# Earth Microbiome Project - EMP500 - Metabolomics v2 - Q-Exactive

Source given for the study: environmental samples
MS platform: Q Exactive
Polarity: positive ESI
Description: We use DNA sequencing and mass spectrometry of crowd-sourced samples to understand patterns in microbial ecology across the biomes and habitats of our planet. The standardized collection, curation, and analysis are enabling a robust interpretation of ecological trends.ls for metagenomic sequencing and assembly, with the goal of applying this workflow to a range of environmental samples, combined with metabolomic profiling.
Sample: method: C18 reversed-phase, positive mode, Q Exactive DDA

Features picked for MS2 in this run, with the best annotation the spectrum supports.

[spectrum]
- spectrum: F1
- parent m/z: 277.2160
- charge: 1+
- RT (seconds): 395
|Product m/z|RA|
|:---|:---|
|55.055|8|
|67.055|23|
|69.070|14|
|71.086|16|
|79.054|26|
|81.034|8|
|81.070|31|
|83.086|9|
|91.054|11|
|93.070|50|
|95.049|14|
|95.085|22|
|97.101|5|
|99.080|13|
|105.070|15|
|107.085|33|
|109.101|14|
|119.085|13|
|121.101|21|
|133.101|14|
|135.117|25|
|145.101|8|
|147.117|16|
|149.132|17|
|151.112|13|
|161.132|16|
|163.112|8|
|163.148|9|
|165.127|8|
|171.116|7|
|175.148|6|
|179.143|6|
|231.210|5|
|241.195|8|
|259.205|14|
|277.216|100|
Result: Composition C18H29O2+; not identified further. Estimated probability 1.00.
Peaks: 55.055: C4H7+ | 67.055: C5H7+ | 69.070: C5H9+ | 71.086: C5H11+ | 79.054: C6H7+ (C12H22O2 lost) | 81.034: C5H5O+ (C13H24O lost) | 81.070: C6H9+ (C12H20O2 lost) | 83.086: C6H11+ (C12H18O2 lost) | 91.054: C7H7+ (C11H22O2 lost) | 93.070: C7H9+ (C11H20O2 lost) | 95.049: C6H7O+ (C12H22O lost) | 95.085: C7H11+ (C11H18O2 lost) | 97.101: C7H13+ (C11H16O2 lost) | 99.080: C6H11O+ (C12H18O lost) | 105.070: C8H9+ (C10H20O2 lost) | 107.085: C8H11+ (C10H18O2 lost) | 109.101: C8H13+ (C10H16O2 lost) | 119.085: C9H11+ (C9H18O2 lost) | 121.101: C9H13+ (C9H16O2 lost) | 133.101: C10H13+ (C8H16O2 lost) | 135.117: C10H15+ (C8H14O2 lost) | 145.101: C11H13+ (C7H16O2 lost) | 147.117: C11H15+ (C7H14O2 lost) | 149.132: C11H17+ (C7H12O2 lost) | 151.112: C10H15O+ (C8H14O lost) | 161.132: C12H17+ (C6H12O2 lost) | 163.112: C11H15O+ (C7H14O lost) | 163.148: C12H19+ (C6H10O2 lost) | 165.127: C11H17O+ (C7H12O lost) | 175.148: C13H19+ (C5H10O2 lost) | 179.143: C12H19O+ (C6H10O lost) | 231.210: C17H27+ (CH2O2 lost) | 241.195: C18H25+ (2 H2O lost) | 259.205: C18H27O+ (H2O lost) | 277.216: precursor

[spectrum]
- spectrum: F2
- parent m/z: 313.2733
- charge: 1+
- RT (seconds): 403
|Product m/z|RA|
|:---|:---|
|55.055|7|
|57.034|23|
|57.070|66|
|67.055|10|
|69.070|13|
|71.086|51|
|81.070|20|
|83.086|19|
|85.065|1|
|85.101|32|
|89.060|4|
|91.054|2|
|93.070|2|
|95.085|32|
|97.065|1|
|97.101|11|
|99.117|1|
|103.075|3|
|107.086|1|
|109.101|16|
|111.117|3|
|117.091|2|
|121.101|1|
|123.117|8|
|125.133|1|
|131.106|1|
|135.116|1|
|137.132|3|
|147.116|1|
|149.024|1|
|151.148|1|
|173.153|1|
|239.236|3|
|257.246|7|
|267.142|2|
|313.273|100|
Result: Composition C19H37O3+; not identified further. Estimated probability 1.00.
Peaks: 55.055: C4H7+ | 57.034: C3H5O+ | 57.070: C4H9+ | 67.055: C5H7+ | 69.070: C5H9+ | 71.086: C5H11+ | 81.070: C6H9+ | 83.086: C6H11+ | 85.101: C6H13+ | 95.085: C7H11+ | 97.101: C7H13+ | 103.075: C5H11O2+ | 109.101: C8H13+ | 111.117: C8H15+ | 123.117: C9H15+ (C10H22O3 lost) | 137.132: C10H17+ (C9H20O3 lost) | 239.236: C16H31O+ (C3H6O2 lost) | 313.273: precursor

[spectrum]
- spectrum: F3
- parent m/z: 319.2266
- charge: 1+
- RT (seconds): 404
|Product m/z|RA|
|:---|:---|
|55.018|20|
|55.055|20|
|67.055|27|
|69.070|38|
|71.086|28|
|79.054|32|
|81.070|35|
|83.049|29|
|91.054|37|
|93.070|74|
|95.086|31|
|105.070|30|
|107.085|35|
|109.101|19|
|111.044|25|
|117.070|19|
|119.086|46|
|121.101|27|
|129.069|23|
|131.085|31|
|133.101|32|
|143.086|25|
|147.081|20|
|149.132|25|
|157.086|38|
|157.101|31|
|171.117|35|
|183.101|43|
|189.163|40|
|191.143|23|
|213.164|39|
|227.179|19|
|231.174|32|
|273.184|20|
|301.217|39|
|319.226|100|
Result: Composition C20H31O3+; not identified further. Estimated probability 0.99.
Peaks: 55.018: C3H3O+ | 55.055: C4H7+ | 67.055: C5H7+ | 69.070: C5H9+ | 71.086: C5H11+ | 79.054: C6H7+ | 81.070: C6H9+ | 83.049: C5H7O+ | 91.054: C7H7+ | 93.070: C7H9+ | 95.086: C7H11+ | 105.070: C8H9+ | 107.085: C8H11+ | 109.101: C8H13+ | 111.044: C6H7O2+ | 117.070: C9H9+ | 119.086: C9H11+ | 121.101: C9H13+ (C11H18O3 lost) | 129.069: C10H9+ (C10H22O3 lost) | 131.085: C10H11+ (C10H20O3 lost) | 133.101: C10H13+ (C10H18O3 lost) | 143.086: C11H11+ (C9H20O3 lost) | 147.081: C10H11O+ (C10H20O2 lost) | 149.132: C11H17+ (C9H14O3 lost) | 157.086: C8H13O3+ (C12H18 lost) | 157.101: C12H13+ (C8H18O3 lost) | 171.117: C13H15+ (C7H16O3 lost) | 183.101: C10H15O3+ (C10H16 lost) | 189.163: C14H21+ (C6H10O3 lost) | 191.143: C13H19O+ (C7H12O2 lost) | 213.164: C16H21+ (C4H10O3 lost) | 227.179: C17H23+ (C3H8O3 lost) | 231.174: C16H23O+ (C4H8O2 lost) | 273.184: C18H25O2+ (C2H6O lost) | 301.217: C20H29O2+ (H2O lost) | 319.226: precursor

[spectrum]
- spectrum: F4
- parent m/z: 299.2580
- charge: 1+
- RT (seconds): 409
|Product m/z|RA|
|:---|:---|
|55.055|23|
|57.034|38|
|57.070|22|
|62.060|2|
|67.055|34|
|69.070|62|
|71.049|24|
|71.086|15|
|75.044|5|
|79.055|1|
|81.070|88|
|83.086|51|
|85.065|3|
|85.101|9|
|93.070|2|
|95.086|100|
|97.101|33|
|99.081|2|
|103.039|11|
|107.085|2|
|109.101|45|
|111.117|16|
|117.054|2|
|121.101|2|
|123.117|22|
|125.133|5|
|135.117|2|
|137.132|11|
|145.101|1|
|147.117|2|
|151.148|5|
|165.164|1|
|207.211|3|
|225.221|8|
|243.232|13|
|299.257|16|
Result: Composition C18H35O3+; not identified further. Estimated probability 1.00.
Peaks: 55.055: C4H7+ | 57.034: C3H5O+ | 57.070: C4H9+ | 67.055: C5H7+ | 69.070: C5H9+ | 71.049: C4H7O+ | 71.086: C5H11+ | 75.044: C3H7O2+ | 81.070: C6H9+ | 83.086: C6H11+ | 85.101: C6H13+ | 95.086: C7H11+ | 97.101: C7H13+ | 103.039: C4H7O3+ (C14H28 lost) | 109.101: C8H13+ (C10H22O3 lost) | 111.117: C8H15+ (C10H20O3 lost) | 123.117: C9H15+ (C9H20O3 lost) | 125.133: C9H17+ (C9H18O3 lost) | 137.132: C10H17+ (C8H18O3 lost) | 151.148: C11H19+ (C7H16O3 lost) | 225.221: C15H29O+ (C3H6O2 lost) | 243.232: C15H31O2+ (C3H4O lost) | 299.257: precursor

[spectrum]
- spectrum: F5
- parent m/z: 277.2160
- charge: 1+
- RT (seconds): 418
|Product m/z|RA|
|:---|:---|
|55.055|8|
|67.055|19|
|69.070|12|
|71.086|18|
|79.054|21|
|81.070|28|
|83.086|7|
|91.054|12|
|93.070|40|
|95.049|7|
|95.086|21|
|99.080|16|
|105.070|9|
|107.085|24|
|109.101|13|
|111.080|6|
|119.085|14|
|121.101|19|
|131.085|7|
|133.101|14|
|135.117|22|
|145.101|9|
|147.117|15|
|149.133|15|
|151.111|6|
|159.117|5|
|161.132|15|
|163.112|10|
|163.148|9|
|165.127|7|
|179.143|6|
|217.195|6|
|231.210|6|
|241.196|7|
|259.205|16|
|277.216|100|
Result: Composition C18H29O2+; not identified further. Estimated probability 1.00.
Peaks: 55.055: C4H7+ | 67.055: C5H7+ | 69.070: C5H9+ | 71.086: C5H11+ | 79.054: C6H7+ (C12H22O2 lost) | 81.070: C6H9+ (C12H20O2 lost) | 83.086: C6H11+ (C12H18O2 lost) | 91.054: C7H7+ (C11H22O2 lost) | 93.070: C7H9+ (C11H20O2 lost) | 95.049: C6H7O+ (C12H22O lost) | 95.086: C7H11+ (C11H18O2 lost) | 99.080: C6H11O+ (C12H18O lost) | 105.070: C8H9+ (C10H20O2 lost) | 107.085: C8H11+ (C10H18O2 lost) | 109.101: C8H13+ (C10H16O2 lost) | 111.080: C7H11O+ (C11H18O lost) | 119.085: C9H11+ (C9H18O2 lost) | 121.101: C9H13+ (C9H16O2 lost) | 131.085: C10H11+ (C8H18O2 lost) | 133.101: C10H13+ (C8H16O2 lost) | 135.117: C10H15+ (C8H14O2 lost) | 145.101: C11H13+ (C7H16O2 lost) | 147.117: C11H15+ (C7H14O2 lost) | 149.133: C11H17+ (C7H12O2 lost) | 151.111: C10H15O+ (C8H14O lost) | 159.117: C12H15+ (C6H14O2 lost) | 161.132: C12H17+ (C6H12O2 lost) | 163.112: C11H15O+ (C7H14O lost) | 163.148: C12H19+ (C6H10O2 lost) | 165.127: C11H17O+ (C7H12O lost) | 179.143: C12H19O+ (C6H10O lost) | 217.195: C16H25+ (C2H4O2 lost) | 231.210: C17H27+ (CH2O2 lost) | 241.196: C18H25+ (2 H2O lost) | 259.205: C18H27O+ (H2O lost) | 277.216: precursor

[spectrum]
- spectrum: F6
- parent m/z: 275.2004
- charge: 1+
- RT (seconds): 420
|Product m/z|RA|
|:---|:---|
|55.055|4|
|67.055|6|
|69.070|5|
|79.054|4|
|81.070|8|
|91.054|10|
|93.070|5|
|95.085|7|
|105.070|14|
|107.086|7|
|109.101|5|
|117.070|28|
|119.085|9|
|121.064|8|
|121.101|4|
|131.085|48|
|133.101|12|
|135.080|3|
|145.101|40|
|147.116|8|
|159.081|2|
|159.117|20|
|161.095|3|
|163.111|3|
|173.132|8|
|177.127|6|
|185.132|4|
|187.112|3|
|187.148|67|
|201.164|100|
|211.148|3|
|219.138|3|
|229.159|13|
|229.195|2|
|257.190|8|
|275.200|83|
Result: Composition C18H27O2+; not identified further. Estimated probability 1.00.
Peaks: 55.055: C4H7+ | 67.055: C5H7+ | 69.070: C5H9+ | 81.070: C6H9+ (C12H18O2 lost) | 91.054: C7H7+ (C11H20O2 lost) | 93.070: C7H9+ (C11H18O2 lost) | 95.085: C7H11+ (C11H16O2 lost) | 105.070: C8H9+ (C10H18O2 lost) | 107.086: C8H11+ (C10H16O2 lost) | 109.101: C8H13+ (C10H14O2 lost) | 117.070: C9H9+ (C9H18O2 lost) | 119.085: C9H11+ (C9H16O2 lost) | 121.064: C8H9O+ (C10H18O lost) | 121.101: C9H13+ (C9H14O2 lost) | 131.085: C10H11+ (C8H16O2 lost) | 133.101: C10H13+ (C8H14O2 lost) | 145.101: C11H13+ (C7H14O2 lost) | 147.116: C11H15+ (C7H12O2 lost) | 159.117: C12H15+ (C6H12O2 lost) | 173.132: C13H17+ (C5H10O2 lost) | 177.127: C12H17O+ (C6H10O lost) | 187.148: C14H19+ (C4H8O2 lost) | 201.164: C15H21+ (C3H6O2 lost) | 229.159: C16H21O+ (C2H6O lost) | 257.190: C18H25O+ (H2O lost) | 275.200: precursor

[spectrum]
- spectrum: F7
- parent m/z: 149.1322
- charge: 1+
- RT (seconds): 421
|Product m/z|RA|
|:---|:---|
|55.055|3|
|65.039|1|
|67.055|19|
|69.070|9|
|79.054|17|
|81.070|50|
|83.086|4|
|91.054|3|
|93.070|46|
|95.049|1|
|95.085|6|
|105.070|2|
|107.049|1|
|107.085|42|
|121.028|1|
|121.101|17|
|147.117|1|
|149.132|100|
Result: Composition C11H17+; not identified further. Estimated probability 1.00.
Peaks: 55.055: C4H7+ (C7H10 lost) | 67.055: C5H7+ (C6H10 lost) | 69.070: C5H9+ (C6H8 lost) | 79.054: C6H7+ (C5H10 lost) | 81.070: C6H9+ (C5H8 lost) | 83.086: C6H11+ (C5H6 lost) | 91.054: C7H7+ (C4H10 lost) | 93.070: C7H9+ (C4H8 lost) | 95.085: C7H11+ (C4H6 lost) | 107.085: C8H11+ (C3H6 lost) | 121.101: C9H13+ (C2H4 lost) | 149.132: precursor

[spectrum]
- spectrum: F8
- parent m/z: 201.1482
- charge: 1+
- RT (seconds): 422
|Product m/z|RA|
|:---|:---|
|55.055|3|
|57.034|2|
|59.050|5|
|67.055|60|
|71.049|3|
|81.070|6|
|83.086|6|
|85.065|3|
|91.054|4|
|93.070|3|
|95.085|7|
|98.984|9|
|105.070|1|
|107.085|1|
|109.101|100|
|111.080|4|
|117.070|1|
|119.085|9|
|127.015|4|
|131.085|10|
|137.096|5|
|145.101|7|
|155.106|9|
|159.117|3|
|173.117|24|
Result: Likely formula C11H20O3 ([M+H]+, ion C11H21O3+). Estimated probability 0.98.
Ranked candidates for C11H20O3 [M+H]+: Ethyl 9-oxononanoate, CCOC(=O)CCCCCCCC=O (10%) | not listed (90%)
Peaks: 59.050: C3H7O+ (C8H14O2 lost) | 67.055: C5H7+ (C6H14O3 lost) | 81.070: C6H9+ (C5H12O3 lost) | 83.086: C6H11+ (C5H10O3 lost) | 95.085: C7H11+ (C4H10O3 lost) | 109.101: C8H13+ (C3H8O3 lost) | 111.080: C7H11O+ (C4H10O2 lost) | 119.085: C9H11+ (C2H10O3 lost) | 131.085: C10H11+ (CH10O3 lost) | 137.096: C9H13O+ (C2H8O2 lost) | 155.106: C9H15O2+ (C2H6O lost) | 173.117: C9H17O3+ (C2H4 lost)
